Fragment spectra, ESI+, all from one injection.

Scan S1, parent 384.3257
69.8971 11
81.0702 17 C6H9+
85.0004 12
97.0763 13
105.0701 100 C8H9+
109.1012 16 C8H13+
117.0698 48 C9H9+
118.8605 11
130.0720 11
131.0853 54 C10H11+
145.1009 29 C11H13+
185.0457 13
307.0338 14
384.3247 50 C26H42NO+ precursor
Annotation: Composition C26H42NO+; not identified further. Confidence 0.99. Observed at 1421 s. Collision energy 30.

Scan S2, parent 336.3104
57.0706 43 C4H9+
71.0860 27 C5H11+
81.0704 24 C6H9+
89.0602 100
93.0335 16
107.0705 24 C4H11O3+
121.1018 23 C9H13+
123.1169 28 C9H15+
133.0858 37
151.0964 67 C6H15O4+
Annotation: [M+NH4]+ of C18H38O4: Triethylene Glycol Monododecyl Ether, CCCCCCCCCCCCOCCOCCOCCO, or an isomer much like it. Likely class: Organooxygen compounds. Confidence 0.93. Observed at 1422 s. Collision energy 30.
Possible structures for C18H38O4 [M+NH4]+ (probability): 38% Triethylene Glycol Monododecyl Ether, CCCCCCCCCCCCOCCOCCOCCO; 3% 2-[2-[2-(10-methylundecoxy)ethoxy]ethoxy]ethanol, CC(C)CCCCCCCCCOCCOCCOCCO; 59% none of these

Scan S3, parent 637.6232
57.0704 15 C4H9+
64.0821 14
69.0704 23 C5H9+
71.0861 21 C5H11+
75.0266 15
81.0704 38 C6H9+
83.0858 31 C6H11+
85.1015 20 C6H13+
93.0369 19
95.0859 40 C7H11+
97.1016 33 C7H13+
100.1124 89 C6H14N+
111.1173 15 C8H15+
172.0196 14
202.0654 14
238.2857 15
338.3405 22
355.3679 90 C22H47N2O+
358.1887 14
364.3560 46
381.3836 100 C24H49N2O+
402.2792 15
619.6109 17
Annotation: C40H81N2O3+; most likely C40H80N2O3 as [M+H]+. No structure assigned. Likely class: Fatty Acyls. Confidence 0.77. Observed at 1415 s. Collision energy 30.

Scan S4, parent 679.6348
51.0324 8
62.9804 9
69.0452 15 C3H5N2+
75.0264 14
81.0702 15 C6H9+
85.1013 14 C6H13+
93.0368 14
95.0857 10 C7H11+
97.1015 11 C7H13+
100.1122 100 C6H14N+
102.8622 9
167.0551 10
231.7334 8
315.1929 13
316.1426 8
364.3557 24
379.3669 11
380.3502 11
381.3830 84
397.3789 67 C24H49N2O2+
401.7184 9
525.0954 10
551.1711 10
661.6205 14
Annotation: Composition C42H83N2O4+; not identified further. Confidence 0.95. Observed at 1409 s. Collision energy 30.

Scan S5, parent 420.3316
57.0705 14 C4H9+
71.0861 11 C5H11+
105.0700 8 C8H9+
129.1201 4
149.0234 7
155.1345 5
165.0431 4
171.1377 100 C10H19O2+
303.7753 5
347.3000 5
402.0456 5
Annotation: C22H46NO6+; most likely C22H42O6 as [M+NH4]+. No structure assigned. Confidence 0.92. Observed at 1421 s. Collision energy 30.
Possible structures for C22H42O6 [M+NH4]+ (probability): 22% Triethylene glycol bis(2-ethylhexanoate), CCCCC(CC)C(=O)OCCOCCOCCOC(=O)C(CC)CCCC; 78% none of these

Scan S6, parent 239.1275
59.0497 55 C3H7O+
67.0256 5
89.0600 100 C4H9O2+
105.0337 57 C7H5O+
115.9670 7
133.0857 30 C6H13O3+
134.8979 6
163.0751 85 C10H11O2+ (loss of C3H8O2)
194.0977 6
211.0592 33
211.0721 28
Annotation: C13H19O4+; most likely C13H18O4 as [M+H]+. No structure assigned. Confidence 0.91. Observed at 1407 s. Collision energy 30.
Possible structures for C13H18O4 [M+H]+ (probability): 14% 2-[2-(2-methoxyethoxy)ethoxy]-1-phenylethanone, COCCOCCOCC(=O)c1ccccc1; 9% 1-(2-hydroxypropoxy)propan-2-yl benzoate, CC(O)COCC(C)OC(=O)c1ccccc1; 77% none of these

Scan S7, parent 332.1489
72.0183 4
91.0546 7 C7H7+
149.0595 100 C9H9O2+
248.9222 5
Annotation: Composition C18H22NO5+; not identified further. Confidence 0.99. Observed at 1423 s. Collision energy 30.

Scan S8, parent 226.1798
67.0548 29 C5H7+
81.0703 64 C6H9+
83.0858 27 C6H11+
87.0447 18 C4H7O2+
93.0701 39 C7H9+
95.0857 65 C7H11+
97.0650 20 C6H9O+
97.1016 18 C7H13+
106.9039 16
107.0857 77 C8H11+
121.1011 40 C9H13+
131.0701 18
131.0855 36 C10H11+ (loss of C3H13NO2)
141.0553 19
149.1324 26 C11H17+ (loss of C2H7NO2)
163.1479 53 C12H19+ (loss of CH5NO2)
173.1323 100 C13H17+ (loss of 2 H2O + NH3)
180.1744 39 C12H22N+ (loss of CH2O2)
181.1696 61
191.1428 24 C13H19O+ (loss of H2O + NH3)
191.8842 18
193.9574 16
209.1528 23
214.0912 18
214.1035 72
226.1796 83 C13H24NO2+ precursor
Annotation: Composition C13H24NO2+; not identified further. Confidence 0.98. Observed at 1410 s. Collision energy 30.

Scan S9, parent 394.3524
71.0860 10 C5H11+
89.0601 100
107.0704 15 C4H11O3+
133.0858 56
151.0961 9 C6H15O4+
158.1589 7
173.1029 9
195.1224 56 C8H19O5+
Annotation: C21H48NO5+; most likely C21H44O5 as [M+NH4]+. No structure assigned. Likely class: Organooxygen compounds. Confidence 0.97. Observed at 1407 s. Collision energy 30.
Possible structures for C21H44O5 [M+NH4]+ (probability): 9% 2-[2-[2-(2-tridecoxyethoxy)ethoxy]ethoxy]ethanol, CCCCCCCCCCCCCOCCOCCOCCOCCO; 6% 2-[2-[2-(2-tridecan-7-yloxyethoxy)ethoxy]ethoxy]ethanol, CCCCCCC(CCCCCC)OCCOCCOCCOCCO; 4% CCCCCCCCCCCC(C)OCCOCCOCCOCCO (in silico); 81% none of these

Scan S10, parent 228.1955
55.0549 9 C4H7+
67.0548 17 C5H7+
69.0704 17 C5H9+
81.0703 34 C6H9+
83.0860 59 C6H11+
85.0653 9 C5H9O+
93.0702 12 C7H9+
95.0858 100 C7H11+
97.0651 11 C6H9O+
97.1014 35 C7H13+
105.0700 9 C8H9+
107.0856 9 C8H11+
109.1013 81 C8H13+
111.0805 14 C7H11O+
119.0856 16 C9H11+
123.0806 10 C8H11O+
123.1169 12 C9H15+
133.1011 30 C10H13+ (loss of C3H13NO2)
135.1168 11 C10H15+ (loss of C3H11NO2)
137.0959 12
146.0381 10
147.1165 17 C11H15+ (loss of C2H11NO2)
149.0595 12
151.1478 18 C11H19+ (loss of C2H7NO2)
175.1478 88 C13H19+ (loss of 2 H2O + NH3)
193.1583 29 C13H21O+ (loss of H2O + NH3)
210.1850 11 C13H24NO+ (loss of H2O)
211.1881 10
Annotation: Composition C13H26NO2+; not identified further. Likely class: Fatty Acyls. Confidence 1.00. Observed at 1395 s. Collision energy 30.

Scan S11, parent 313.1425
72.0637 6
91.0545 100 C7H7+
95.0857 8 C7H11+
98.1080 6
114.9013 7
149.0231 46 C8H5O3+
248.9100 7
Annotation: [M+H]+ of C19H20O4: Benzyl butyl phthalate, CCCCOC(=O)c1ccccc1C(=O)OCc1ccccc1, or an isomer much like it. Likely class: Benzene and substituted derivatives. Confidence 0.95. Observed at 1421 s. Collision energy 30.
Possible structures for C19H20O4 [M+H]+ (probability): 46% Benzyl butyl phthalate, CCCCOC(=O)c1ccccc1C(=O)OCc1ccccc1; 54% none of these

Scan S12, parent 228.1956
67.0548 19 C5H7+
69.0705 17 C5H9+
81.0703 30 C6H9+
82.0656 10 C5H8N+
83.0859 49 C6H11+
85.0652 9 C5H9O+
93.0702 13 C7H9+
95.0858 100 C7H11+
97.0651 12 C6H9O+
97.1014 33 C7H13+
109.1013 61 C8H13+
111.0804 17 C7H11O+
111.1169 8 C8H15+
119.0857 22 C9H11+
121.1008 8 C9H13+
123.0805 9 C8H11O+
133.1010 18 C10H13+ (loss of C3H13NO2)
137.0959 15
146.0379 10
147.1166 16 C11H15+ (loss of C2H11NO2)
149.0595 13
149.1324 10 C11H17+ (loss of C2H9NO2)
151.1481 14 C11H19+ (loss of C2H7NO2)
175.1478 81 C13H19+ (loss of 2 H2O + NH3)
193.1584 30 C13H21O+ (loss of H2O + NH3)
210.2402 14
210.2524 44
211.1885 10
Annotation: Composition C13H26NO2+; not identified further. Likely class: Fatty Acyls. Confidence 1.00. Observed at 1406 s. Collision energy 30.

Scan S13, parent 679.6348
69.0453 10 C3H5N2+
69.0704 12 C5H9+
71.0860 13 C5H11+
75.0267 12
83.0859 18 C6H11+
84.8855 10
93.0369 10
95.0859 11 C7H11+
97.1016 10 C7H13+
100.1123 100 C6H14N+
109.1015 10 C8H13+
111.1170 10 C8H15+
140.9332 9
310.9183 9
364.3562 18
379.3680 13 C24H47N2O+
380.3527 10 C24H46NO2+
381.3827 81
397.3773 55
485.0191 10
504.5505 9 C35H70N+
Annotation: Composition C42H83N2O4+; not identified further. Confidence 0.95. Observed at 1420 s. Collision energy 30.

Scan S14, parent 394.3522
53.9819 7
62.0516 8
65.9817 8
89.0600 100
99.1348 7
107.0704 17 C4H11O3+
133.0859 50
137.0170 7
195.1222 58 C8H19O5+
224.7858 7
227.2005 8
236.8616 8
290.3104 9
301.7404 8
Annotation: C21H48NO5+; most likely C21H44O5 as [M+NH4]+. No structure assigned. Confidence 0.94. Observed at 1396 s. Collision energy 30.
Possible structures for C21H44O5 [M+NH4]+ (probability): 9% 2-[2-[2-(2-tridecoxyethoxy)ethoxy]ethoxy]ethanol, CCCCCCCCCCCCCOCCOCCOCCOCCO; 6% 2-[2-[2-(2-tridecan-7-yloxyethoxy)ethoxy]ethoxy]ethanol, CCCCCCC(CCCCCC)OCCOCCOCCOCCO; 4% CCCCCCCCCCCC(C)OCCOCCOCCOCCO (in silico); 81% none of these

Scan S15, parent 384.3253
85.0703 10
97.0762 20
105.0700 100 C8H9+
117.0699 45 C9H9+
131.0854 54 C10H11+
145.1009 32 C11H13+
177.0280 12
355.2990 19 C25H39O+ (loss of CH3N)
384.3264 68 C26H42NO+ precursor
Annotation: Composition C26H42NO+; not identified further. Confidence 0.99. Observed at 1407 s. Collision energy 30.

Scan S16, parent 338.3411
57.0705 48 C4H9+
61.9913 24
64.9275 23
69.0704 32 C5H9+
71.0860 43 C5H11+
81.0702 43 C6H9+
83.0859 100 C6H11+
85.1015 47 C6H13+
95.0858 53 C7H11+
97.1015 49 C7H13+
100.0758 34 C5H10NO+
111.1172 35 C8H15+
135.1169 41 C10H15+
142.1230 26 C8H16NO+
147.1661 22
161.9775 30
173.0804 52
187.7874 32
197.1893 28 C13H25O+
219.0861 52
304.8574 24
338.3413 43 C22H44NO+ precursor
Annotation: Composition C22H44NO+; not identified further. Confidence 0.96. Observed at 1417 s. Collision energy 30.

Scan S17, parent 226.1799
59.0395 17
65.9246 19
67.0548 26 C5H7+
68.0524 18
81.0703 99 C6H9+
87.0445 33 C4H7O2+
89.0602 23
93.0702 24 C7H9+
95.0859 75 C7H11+
107.0857 79 C8H11+
111.0805 17 C7H11O+
121.1011 26 C9H13+
128.8268 18
131.0856 28 C10H11+ (loss of C3H13NO2)
133.0920 18
147.8153 19
161.9600 17
163.1481 54 C12H19+ (loss of CH5NO2)
173.1320 100 C13H17+ (loss of 2 H2O + NH3)
180.1745 74 C12H22N+ (loss of CH2O2)
181.1585 18 C12H21O+ (loss of CH3NO)
181.1698 49
191.1426 34 C13H19O+ (loss of H2O + NH3)
209.1535 32 C13H21O2+ (loss of NH3)
226.1797 62 C13H24NO2+ precursor
Annotation: Composition C13H24NO2+; not identified further. Confidence 0.98. Observed at 1399 s. Collision energy 30.

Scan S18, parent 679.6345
57.0705 14 C4H9+
60.0719 7
67.0549 10 C5H7+
69.0452 17 C3H5N2+
71.0860 13 C5H11+
75.0266 22
83.0859 11 C6H11+
85.1014 10 C6H13+
91.9653 7
93.0368 11
95.0854 8 C7H11+
97.0766 8 C5H9N2+
97.1015 16 C7H13+
100.1123 100 C6H14N+
161.9413 8
167.0553 15
212.7682 8
263.7166 7
286.7346 8
379.3672 8
380.3525 13 C24H46NO2+
381.3825 66
397.3781 64 C24H49N2O2+
526.8997 9
661.6166 12
Annotation: Composition C42H83N2O4+; not identified further. Confidence 0.95. Observed at 1397 s. Collision energy 30.

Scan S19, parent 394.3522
57.0705 13 C4H9+
78.8781 8
89.0601 100
133.0857 71
151.0963 12 C6H15O4+
177.1119 18
195.1221 48 C8H19O5+
258.1095 8
316.3569 8
327.8361 10
Annotation: C21H48NO5+; most likely C21H44O5 as [M+NH4]+. No structure assigned. Likely class: Organooxygen compounds. Confidence 0.96. Observed at 1417 s. Collision energy 30.
Possible structures for C21H44O5 [M+NH4]+ (probability): 9% 2-[2-[2-(2-tridecoxyethoxy)ethoxy]ethoxy]ethanol, CCCCCCCCCCCCCOCCOCCOCCOCCO; 6% 2-[2-[2-(2-tridecan-7-yloxyethoxy)ethoxy]ethoxy]ethanol, CCCCCCC(CCCCCC)OCCOCCOCCOCCO; 4% CCCCCCCCCCCC(C)OCCOCCOCCOCCO (in silico); 81% none of these

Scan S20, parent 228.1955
55.0549 12 C4H7+
67.0548 24 C5H7+
69.0705 21 C5H9+
71.0498 7 C4H7O+
81.0703 52 C6H9+
83.0860 61 C6H11+
85.0653 10 C5H9O+
93.0703 7 C7H9+
95.0858 100 C7H11+
97.0651 13 C6H9O+
97.1014 35 C7H13+
105.0700 9 C8H9+
107.0857 9 C8H11+
109.1013 74 C8H13+
111.0805 20 C7H11O+
119.0855 22 C9H11+
123.1168 12 C9H15+
133.1011 27 C10H13+ (loss of C3H13NO2)
135.1166 7 C10H15+ (loss of C3H11NO2)
137.0961 9
146.0379 10
147.1168 17 C11H15+ (loss of C2H11NO2)
149.0593 7
149.1322 9 C11H17+ (loss of C2H9NO2)
151.1481 18 C11H19+ (loss of C2H7NO2)
175.1479 79 C13H19+ (loss of 2 H2O + NH3)
193.1585 29 C13H21O+ (loss of H2O + NH3)
211.1884 10
Annotation: Composition C13H26NO2+; not identified further. Confidence 1.00. Observed at 1416 s. Collision energy 30.

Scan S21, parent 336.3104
57.0705 22 C4H9+
71.0861 20 C5H11+
85.1018 27 C6H13+
89.0600 100
95.0856 17 C7H11+
133.0858 22
148.9099 14
151.0963 50 C6H15O4+
163.8390 16
214.1095 44
301.2887 15
319.2992 17
Annotation: [M+NH4]+ of C18H38O4: Triethylene Glycol Monododecyl Ether, CCCCCCCCCCCCOCCOCCOCCO, or an isomer much like it. Likely class: Organooxygen compounds. Confidence 0.92. Observed at 1399 s. Collision energy 30.
Possible structures for C18H38O4 [M+NH4]+ (probability): 37% Triethylene Glycol Monododecyl Ether, CCCCCCCCCCCCOCCOCCOCCO; 3% 2-[2-[2-(10-methylundecoxy)ethoxy]ethoxy]ethanol, CC(C)CCCCCCCCCOCCOCCOCCO; 60% none of these

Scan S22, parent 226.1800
67.0548 16 C5H7+
81.0703 62 C6H9+
83.0859 26 C6H11+
93.0702 21 C7H9+
95.0859 75 C7H11+
97.0652 19 C6H9O+
107.0857 47 C8H11+
109.1013 16 C8H13+
113.9182 14
121.1012 24 C9H13+
131.0701 24
131.0854 17 C10H11+ (loss of C3H13NO2)
149.1320 23 C11H17+ (loss of C2H7NO2)
151.1378 15
161.9148 20
163.1478 30 C12H19+ (loss of CH5NO2)
173.1321 100 C13H17+ (loss of 2 H2O + NH3)
180.1743 41 C12H22N+ (loss of CH2O2)
181.1698 44
185.1312 13
191.1433 23 C13H19O+ (loss of H2O + NH3)
195.1220 21
207.2321 14
208.1704 13 C13H22NO+ (loss of H2O)
209.1538 14 C13H21O2+ (loss of NH3)
211.0508 79
211.0638 73
226.1794 56 C13H24NO2+ precursor
Annotation: Composition C13H24NO2+; not identified further. Confidence 0.98. Observed at 1421 s. Collision energy 30.

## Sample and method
Instrument: Thermo Q Exactive HF-X Orbitrap
Run type: pooled QC
Method: reversed phase C30, polarity switching
Sample: sample source: Plasma VLDL Fraction; chromatography: Reversed phase; Thermo Accucore C30 (150 x 2.1 mm, 2.6 µm); material: Blood (plasma); sec fraction: QC Pool
Dataset: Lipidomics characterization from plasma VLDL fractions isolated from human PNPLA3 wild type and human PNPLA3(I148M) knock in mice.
